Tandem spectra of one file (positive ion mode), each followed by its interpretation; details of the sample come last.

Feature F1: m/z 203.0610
mz 203.0628 intens 100 C11H11N2S+ precursor, mz 188.0392 intens 29, mz 170.0820 intens 7, mz 169.0775 intens 7, mz 163.0304 intens 10 C8H7N2S+, mz 159.0900 intens 4 C10H11N2+, mz 136.0203 intens 5 C7H6NS+, mz 133.9739 intens 14
What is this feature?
The ion is C11H11N2S+. (p = 0.98). It comes off at 12.0 min.
Ranked candidates for C11H10N2S [M+H]+: 1,6-dimethyl-[1,3]thiazolo[3,2-a]benzimidazole, Cc1ccc2c(c1)nc1scc(C)n12: 0.13; Cc1ccc2nc3scc(C)n3c2c1 (in silico): 0.05; not listed: 0.82

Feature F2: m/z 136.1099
mz 136.1110 intens 46 C9H14N+ precursor, mz 122.0899 intens 15, mz 121.0876 intens 100, mz 120.0788 intens 29 C8H10N+, mz 108.0793 intens 5 C7H10N+
Best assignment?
The ion is C9H14N+. (p = 0.92). It comes off at 12.1 min.

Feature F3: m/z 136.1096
mz 136.1107 intens 47 C9H14N+ precursor, mz 134.0943 intens 9, mz 122.0894 intens 12, mz 121.0873 intens 100, mz 120.0802 intens 30 C8H10N+, mz 106.0636 intens 18 C7H8N+
What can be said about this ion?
The ion is C9H14N+. (p = 0.92). It comes off at 12.2 min.

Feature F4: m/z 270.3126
mz 270.3146 intens 100 C18H40N+ precursor, mz 254.2477 intens 5, mz 226.2530 intens 4 C15H32N+, mz 213.1116 intens 1, mz 189.1145 intens 4, mz 187.2223 intens 5, mz 186.2196 intens 27 C12H28N+, mz 184.2046 intens 4 C12H26N+, mz 172.0894 intens 2, mz 148.0843 intens 7, mz 124.0860 intens 4, mz 102.1260 intens 3 C6H16N+, mz 100.0739 intens 2, mz 97.1045 intens 2, mz 83.0852 intens 3 C6H11+
Which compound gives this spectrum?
The ion is C18H40N+. Class: Organonitrogen compounds. (p = 0.99). It comes off at 12.2 min.

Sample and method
Organism: Mus musculus
MS platform: maXis
Study design: Tyrosine hydroxylase (TH)-expressing gut-associated neurons in mice were chemogenetically activated with an excitatory DREADD and C21, compared with control virus mice. Fecal samples were collected before and during treatment, and cecal contents at the end, for untargeted metabolomics.
This injection: material: cecal contents; treatment: control virus (no DREADD) with C21; time: day 10 final; genotype: TH-Cre
Tags: mouse, enteric nervous system
